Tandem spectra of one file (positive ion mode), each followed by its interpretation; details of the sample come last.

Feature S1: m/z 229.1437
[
79.0545  4 "C6H7+"
81.0701  4 "C6H9+"
83.0857  9 "C6H11+"
93.0699  2 "C7H9+"
95.0857  3 "C7H11+"
97.1013  30 "C7H13+"
107.0857  8 "C8H11+"
109.1013  4 "C8H13+"
123.1168  4 "C9H15+"
125.0962  25 "C8H13O+"
135.0805  5 "C9H11O+"
153.0910  3 "C9H13O2+"
197.1176  3 "C11H17O3+"
229.1433  100 "C12H21O4+ precursor"
]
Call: Composition C12H21O4+; not identified further. (p = 1.00). Elutes at 544 s.

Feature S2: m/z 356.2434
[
85.0287  12 "C4H5O2+"
93.0699  8 "C7H9+"
95.0857  91 "C7H11+"
107.0855  11 "C8H11+"
113.0962  100 "C7H13O+"
119.0860  13 "C9H11+"
121.1014  8 "C9H13+"
141.0911  35 "C8H13O2+"
153.1275  13 "C10H17O+"
159.1020  44 "C8H15O3+"
161.0960  8 "C11H13O+"
163.1117  13 "C11H15O+"
181.1223  41 "C11H17O2+"
310.1805  9
]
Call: Composition C19H34NO5+; not identified further. (p = 1.00). Elutes at 545 s.

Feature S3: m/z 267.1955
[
95.0856  5 "C7H11+"
107.0855  6 "C8H11+"
133.1012  10 "C10H13+"
147.1168  12 "C11H15+"
161.1326  9 "C12H17+"
163.1482  14 "C12H19+"
177.1638  8 "C13H21+"
189.1638  17 "C14H21+"
203.1795  16 "C15H23+"
207.1744  5 "C14H23O+"
213.1638  7 "C16H21+"
221.1901  13 "C15H25O+"
231.1745  6 "C16H23O+"
249.1850  100 "C16H25O2+"
]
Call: Likely formula C16H26O3 ([M+H]+, ion C16H27O3+). (p = 0.96). Elutes at 546 s.

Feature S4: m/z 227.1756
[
83.0858  4
90.9768  5
91.0544  4
100.1122  100 "C6H14N+"
209.1653  32 "C12H21N2O+"
227.1759  46 "C12H23N2O2+ precursor"
]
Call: Composition C12H23N2O2+; not identified further. (p = 1.00). Elutes at 549 s.

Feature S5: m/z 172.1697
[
85.1014  1
88.0759  19 "C4H10NO+"
95.0856  1 "C7H11+"
100.0756  1 "C5H10NO+"
100.1124  1 "C6H14N+"
101.1155  1
102.0914  10 "C5H12NO+"
109.1012  3 "C8H13+"
116.1072  3 "C6H14NO+"
130.9667  1
143.1505  1
148.9771  2
154.1227  1
172.1698  100 "C10H22NO+ precursor"
]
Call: Likely formula C10H21NO ([M+H]+, ion C10H22NO+). (p = 0.97). Elutes at 549 s.
Chance of each structure for C10H21NO [M+H]+: Decanamide, CCCCCCCCCC(N)=O: 0.12; N,N-Dimethyloctanamide, CCCCCCCC(=O)N(C)C: 0.07; not listed: 0.81

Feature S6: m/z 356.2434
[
85.0285  5 "C4H5O2+"
93.0701  5 "C7H9+"
95.0857  91 "C7H11+"
113.0962  100 "C7H13O+"
123.0809  5 "C8H11O+"
141.0911  33 "C8H13O2+"
153.1275  16 "C10H17O+"
159.1018  37 "C8H15O3+"
163.1122  6 "C11H15O+"
181.1225  55 "C11H17O2+"
261.1855  7 "C17H25O2+"
279.1950  7 "C17H27O3+"
321.2065  31 "C19H29O4+"
339.2176  6 "C19H31O5+"
]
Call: Composition C19H34NO5+; not identified further. (p = 1.00). Elutes at 551 s.

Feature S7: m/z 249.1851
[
95.0857  9 "C7H11+"
107.0856  11 "C8H11+"
133.1012  15 "C10H13+"
147.1170  18 "C11H15+"
161.1328  11 "C12H17+"
163.1483  20 "C12H19+"
177.1639  9 "C13H21+"
185.1326  15 "C14H17+"
189.1640  24 "C14H21+"
203.1797  20 "C15H23+"
213.1641  10 "C16H21+"
221.1904  16 "C15H25O+"
231.1747  13 "C16H23O+"
249.1851  100 "C16H25O2+ precursor"
]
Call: Composition C16H25O2+; not identified further. (p = 1.00). Elutes at 551 s.

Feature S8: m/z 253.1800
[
93.0700  17 "C7H9+"
95.0493  20 "C6H7O+"
107.0857  28 "C8H11+"
119.0857  21 "C9H11+"
121.1012  22 "C9H13+"
127.0755  25 "C7H11O2+"
133.1014  19 "C10H13+"
135.1170  26 "C10H15+"
153.0912  100 "C9H13O2+"
175.1483  22 "C13H19+"
217.1587  27 "C15H21O+"
221.0601  23
221.1539  22 "C14H21O2+"
235.1696  26 "C15H23O2+"
]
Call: Likely formula C15H24O3 ([M+H]+, ion C15H25O3+). (p = 0.91). Elutes at 555 s.

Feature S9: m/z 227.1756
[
83.0858  4 "C6H11+"
90.9767  6
100.1122  100 "C6H14N+"
209.1655  32 "C12H21N2O+"
227.1758  51 "C12H23N2O2+ precursor"
]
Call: Composition C12H23N2O2+; not identified further. (p = 1.00). Elutes at 557 s.

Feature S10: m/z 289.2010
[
81.0701  4
91.0543  7 "C7H7+"
93.0699  6 "C7H9+"
95.0856  7 "C7H11+"
99.0441  22 "C5H7O2+"
103.0390  10 "C4H7O3+"
103.0754  13 "C5H11O2+"
109.1012  30 "C8H13+"
119.0856  13 "C9H11+"
121.1012  5 "C9H13+"
137.0961  11 "C9H13O+"
181.1224  8
199.1329  100 "C11H19O3+"
213.1486  75 "C12H21O3+"
]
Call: Likely formula C15H28O5 ([M+H]+, ion C15H29O5+). (p = 0.94). Elutes at 561 s.

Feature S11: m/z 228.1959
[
81.0701  39 "C6H9+"
83.0857  36 "C6H11+"
93.0700  13 "C7H9+"
95.0856  100 "C7H11+"
97.1012  28 "C7H13+"
109.1012  65 "C8H13+"
111.0804  11 "C7H11O+"
119.0856  21 "C9H11+"
133.1012  25 "C10H13+"
147.1168  13 "C11H15+"
151.1481  12 "C11H19+"
175.1482  80 "C13H19+"
193.1587  34 "C13H21O+"
228.1960  15 "C13H26NO2+ precursor"
]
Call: Composition C13H26NO2+; not identified further. Likely class: Fatty Acyls. (p = 1.00). Elutes at 565 s.

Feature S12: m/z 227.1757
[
83.0857  4 "C6H11+"
90.9767  6
100.1122  100 "C6H14N+"
149.1328  4
209.1653  35 "C12H21N2O+"
227.1760  49 "C12H23N2O2+ precursor"
]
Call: Composition C12H23N2O2+; not identified further. (p = 1.00). Elutes at 574 s.

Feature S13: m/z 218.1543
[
118.0653  5 "C8H8N+"
119.0493  95 "C8H7O+"
144.0892  4
146.0968  6 "C10H12N+"
164.1072  58 "C10H14NO+"
174.0843  4
176.1153  3
218.1541  100 "C14H20NO+ precursor"
]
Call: Likely formula C14H19NO ([M+H]+, ion C14H20NO+). Likely class: Benzene and substituted derivatives. (p = 0.98). Elutes at 574 s.

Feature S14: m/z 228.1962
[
81.0701  38 "C6H9+"
83.0857  41 "C6H11+"
88.0759  18 "C4H10NO+"
95.0856  100 "C7H11+"
97.1012  32 "C7H13+"
100.1122  60 "C6H14N+"
101.1154  53
109.1013  69 "C8H13+"
119.0857  23 "C9H11+"
133.1012  26 "C10H13+"
175.1483  84 "C13H19+"
193.1590  36 "C13H21O+"
210.1687  33
228.1969  38 "C13H26NO2+ precursor"
]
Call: Composition C13H26NO2+; not identified further. Likely class: Fatty Acyls. (p = 1.00). Elutes at 574 s.

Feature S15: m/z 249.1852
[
95.0857  9 "C7H11+"
105.0700  8 "C8H9+"
111.0805  52 "C7H11O+"
119.0856  18 "C9H11+"
121.1013  40 "C9H13+"
133.1013  16 "C10H13+"
139.1118  80 "C9H15O+"
147.1169  9 "C11H15+"
173.1326  20 "C13H17+"
189.1639  19 "C14H21+"
203.1796  17 "C15H23+"
213.1640  9 "C16H21+"
231.1746  33 "C16H23O+"
249.1853  100 "C16H25O2+ precursor"
]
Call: Composition C16H25O2+; not identified further. (p = 1.00). Elutes at 576 s.

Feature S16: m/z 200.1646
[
81.0702  100 "C6H9+"
85.0650  58 "C5H9O+"
91.0544  11 "C7H7+"
95.0857  96 "C7H11+"
99.0806  11 "C6H11O+"
105.0700  15 "C8H9+"
119.0857  16 "C9H11+"
121.1013  15 "C9H13+"
123.1170  17 "C9H15+"
137.1327  10 "C10H17+"
147.1170  66 "C11H15+"
165.1277  47 "C11H17O+"
183.1382  26 "C11H19O2+"
200.1646  12 "C11H22NO2+ precursor"
]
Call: Composition C11H22NO2+; not identified further. (p = 0.96). Elutes at 577 s.

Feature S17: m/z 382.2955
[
88.0760  40 "C4H10NO+"
95.0493  38 "C6H7O+"
95.0855  42 "C7H11+"
106.0862  40 "C4H12NO2+"
109.1012  46 "C8H13+"
119.0856  36 "C9H11+"
121.1013  48 "C9H13+"
133.1010  41 "C10H13+"
155.1072  41 "C9H15O2+"
159.1167  49 "C12H15+"
172.1331  64 "C9H18NO2+"
173.1174  45 "C9H17O3+"
175.1485  50 "C13H19+"
364.2852  100 "C22H38NO3+"
]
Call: Composition C22H40NO4+; not identified further. (p = 0.97). Elutes at 581 s.

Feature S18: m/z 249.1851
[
95.0857  10 "C7H11+"
107.0857  9 "C8H11+"
119.0857  40 "C9H11+"
133.1013  23 "C10H13+"
147.1169  13 "C11H15+"
173.1327  63 "C13H17+"
175.1119  9 "C12H15O+"
187.1482  17 "C14H19+"
189.1279  8 "C13H17O+"
189.1639  39 "C14H21+"
203.1797  8 "C15H23+"
213.1639  11 "C16H21+"
231.1747  43 "C16H23O+"
249.1851  100 "C16H25O2+ precursor"
]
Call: Composition C16H25O2+; not identified further. (p = 1.00). Elutes at 587 s.

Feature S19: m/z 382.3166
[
101.0961  6 "C6H13O+"
109.1014  6 "C8H13+"
115.1118  51 "C7H15O+"
117.0911  40 "C6H13O2+"
154.1229  7 "C9H16NO+"
159.1169  7 "C12H15+"
168.1380  14 "C10H18NO+"
171.0629  30
172.0664  14
173.1538  100 "C10H21O2+"
175.1327  7 "C9H19O3+"
186.1489  14 "C10H20NO2+"
364.2913  6
365.2904  27 "C19H41O6+"
]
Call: Likely formula C19H40O6 ([M+NH4]+, ion C19H44NO6+). Likely class: Organooxygen compounds. (p = 0.96). Elutes at 587 s.

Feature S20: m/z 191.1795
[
83.0857  15 "C6H11+"
91.0543  10 "C7H7+"
93.0700  19 "C7H9+"
95.0856  8 "C7H11+"
105.0699  9 "C8H9+"
107.0856  45 "C8H11+"
109.1012  6 "C8H13+"
119.0856  25 "C9H11+"
120.0933  5
121.1013  28 "C9H13+"
133.1012  10 "C10H13+"
135.1169  100 "C10H15+"
149.1326  12 "C11H17+"
191.1796  21 "C14H23+ precursor"
]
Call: Composition C14H23+; not identified further. Possibly formed in the source. (p = 1.00). Elutes at 590 s.

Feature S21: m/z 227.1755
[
83.0857  5 "C6H11+"
90.9767  8
95.0857  4
100.1121  100 "C6H14N+"
109.1012  4
149.1326  4
209.1653  31 "C12H21N2O+"
227.1758  46 "C12H23N2O2+ precursor"
]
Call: Composition C12H23N2O2+; not identified further. (p = 1.00). Elutes at 591 s.

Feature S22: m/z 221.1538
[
93.0698  19 "C7H9+"
95.0858  25 "C7H11+"
105.0699  21 "C8H9+"
109.0650  32 "C7H9O+"
119.0856  30 "C9H11+"
121.1013  24 "C9H13+"
123.0805  51 "C8H11O+"
133.1011  24 "C10H13+"
135.0804  60 "C9H11O+"
161.1329  40 "C12H17+"
163.1118  18 "C11H15O+"
175.1484  29 "C13H19+"
203.1433  44 "C14H19O+"
221.1538  100 "C14H21O2+ precursor"
]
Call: Composition C14H21O2+; not identified further. (p = 1.00). Elutes at 592 s.

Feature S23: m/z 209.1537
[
85.0650  7 "C5H9O+"
93.0700  8 "C7H9+"
95.0857  13 "C7H11+"
107.0855  17 "C8H11+"
109.1012  6 "C8H13+"
121.1012  11 "C9H13+"
133.1011  6 "C10H13+"
135.1170  13 "C10H15+"
149.1328  10 "C11H17+"
153.0914  6 "C9H13O2+"
163.1474  6 "C12H19+"
173.1332  7 "C13H17+"
191.1436  9 "C13H19O+"
209.1537  100 "C13H21O2+ precursor"
]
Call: Composition C13H21O2+; not identified further. (p = 1.00). Elutes at 597 s.

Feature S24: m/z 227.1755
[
83.0857  4 "C6H11+"
90.9767  9
95.0856  5 "C7H11+"
100.1122  100 "C6H14N+"
109.1013  4 "C8H13+"
209.1652  34 "C12H21N2O+"
210.1858  3
227.1759  51 "C12H23N2O2+ precursor"
]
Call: Composition C12H23N2O2+; not identified further. (p = 1.00). Elutes at 598 s.

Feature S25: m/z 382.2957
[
89.0598  54
95.0856  36 "C7H11+"
107.0857  31 "C8H11+"
133.0861  33
154.1231  34 "C9H16NO+"
196.1696  68 "C12H22NO+"
214.1804  100 "C12H24NO2+"
239.1488  37
315.2316  84 "C21H31O2+"
332.2589  67 "C21H34NO2+"
347.2583  28 "C22H35O3+"
350.2692  57 "C21H36NO3+"
364.2841  48 "C22H38NO3+"
382.2998  36 "C22H40NO4+ precursor"
]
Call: Composition C22H40NO4+; not identified further. (p = 0.98). Elutes at 598 s.

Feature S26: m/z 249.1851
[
95.0855  10 "C7H11+"
107.0855  13 "C8H11+"
133.1010  15 "C10H13+"
147.1167  15 "C11H15+"
161.1324  10 "C12H17+"
163.1480  20 "C12H19+"
173.1324  15 "C13H17+"
177.1636  11 "C13H21+"
189.1636  13 "C14H21+"
203.1794  18 "C15H23+"
207.1742  11 "C14H23O+"
213.1636  46 "C16H21+"
231.1742  26 "C16H23O+"
249.1848  100 "C16H25O2+ precursor"
]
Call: Composition C16H25O2+; not identified further. (p = 1.00). Elutes at 599 s.

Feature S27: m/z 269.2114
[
81.0701  23 "C6H9+"
83.0857  100 "C6H11+"
85.0650  26 "C5H9O+"
93.0701  24 "C7H9+"
95.0856  21 "C7H11+"
107.0856  46 "C8H11+"
109.1013  30 "C8H13+"
113.0598  32 "C6H9O2+"
123.1169  49 "C9H15+"
127.1118  56 "C8H15O+"
149.0601  21
150.0632  23
151.0655  28
151.1119  35 "C10H15O+"
]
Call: Composition C16H29O3+; not identified further. (p = 0.98). Elutes at 604 s.

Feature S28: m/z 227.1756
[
83.0857  5 "C6H11+"
90.9768  10
100.1121  100 "C6H14N+"
209.1651  32 "C12H21N2O+"
227.1758  52 "C12H23N2O2+ precursor"
]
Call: Composition C12H23N2O2+; not identified further. (p = 1.00). Elutes at 609 s.

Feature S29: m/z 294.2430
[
85.1012  22 "C6H13+"
87.0443  30 "C4H7O2+"
89.0599  100
93.0700  21 "C7H9+"
115.1119  20 "C7H15O+"
133.0859  32
133.1013  16 "C10H13+"
151.0969  75
170.1182  18 "C9H16NO2+"
259.1699  32
259.2053  16 "C18H27O+"
277.2127  25
277.2383  19
294.2446  17 "C18H32NO2+ precursor"
]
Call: Composition C18H32NO2+; not identified further. (p = 1.00). Elutes at 612 s.

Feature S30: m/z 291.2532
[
83.0857  12 "C6H11+"
85.1014  59 "C6H13+"
89.0598  100
95.0855  9 "C7H11+"
97.1009  7 "C7H13+"
107.0852  6 "C8H11+"
109.1014  9 "C8H13+"
133.0860  24
151.0967  58 "C6H15O4+"
175.0583  12
189.0741  12
203.0891  17
249.1848  16
273.1830  12
]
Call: Likely formula C16H34O4 ([M+H]+, ion C16H35O4+). Likely class: Organooxygen compounds. (p = 0.90). Elutes at 615 s.
Chance of each structure for C16H34O4 [M+H]+: 2-[2-(2-decoxyethoxy)ethoxy]ethanol, CCCCCCCCCCOCCOCCOCCO: 0.30; 2-[2-[2-(8-methylnonoxy)ethoxy]ethoxy]ethanol, CC(C)CCCCCCCOCCOCCOCCO: 0.16; 2-[2-[2-(7-methylnonoxy)ethoxy]ethoxy]ethanol, CCC(C)CCCCCCOCCOCCOCCO: 0.06; 2-[2-[2-(3-methylnonoxy)ethoxy]ethoxy]ethanol, CCCCCCC(C)CCOCCOCCOCCO: 0.06; not listed: 0.42

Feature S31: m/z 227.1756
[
83.0857  5 "C6H11+"
90.9768  14
100.1122  100 "C6H14N+"
109.1015  3
209.1652  34 "C12H21N2O+"
227.1762  49 "C12H23N2O2+ precursor"
]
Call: Composition C12H23N2O2+; not identified further. (p = 1.00). Elutes at 616 s.

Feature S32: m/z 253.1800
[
93.0700  30 "C7H9+"
95.0856  30 "C7H11+"
105.0700  39 "C8H9+"
107.0856  27 "C8H11+"
119.0857  50 "C9H11+"
133.1013  31 "C10H13+"
147.0806  53
161.0964  23
161.1326  100 "C12H17+"
185.1326  29 "C14H17+"
193.1589  31 "C13H21O+"
203.1433  59 "C14H19O+"
221.1539  80 "C14H21O2+"
253.1800  51 "C15H25O3+ precursor"
]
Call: Composition C15H25O3+; not identified further. (p = 1.00). Elutes at 619 s.

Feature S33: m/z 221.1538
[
93.0700  19 "C7H9+"
95.0857  19 "C7H11+"
105.0700  34 "C8H9+"
107.0855  25 "C8H11+"
119.0857  43 "C9H11+"
123.0803  44 "C8H11O+"
133.1013  30 "C10H13+"
147.0806  46 "C10H11O+"
161.0965  24 "C11H13O+"
161.1327  92 "C12H17+"
165.0915  18 "C10H13O2+"
185.1325  20 "C14H17+"
203.1433  54 "C14H19O+"
221.1540  100 "C14H21O2+ precursor"
]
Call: Composition C14H21O2+; not identified further. (p = 0.99). Elutes at 619 s.

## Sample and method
Source given for the study: environmental samples
MS platform: Q Exactive
Material: reef water dissolved organic matter
Setting: coral reef
Data set: Moorea2021 Diel PearlJam Recharge
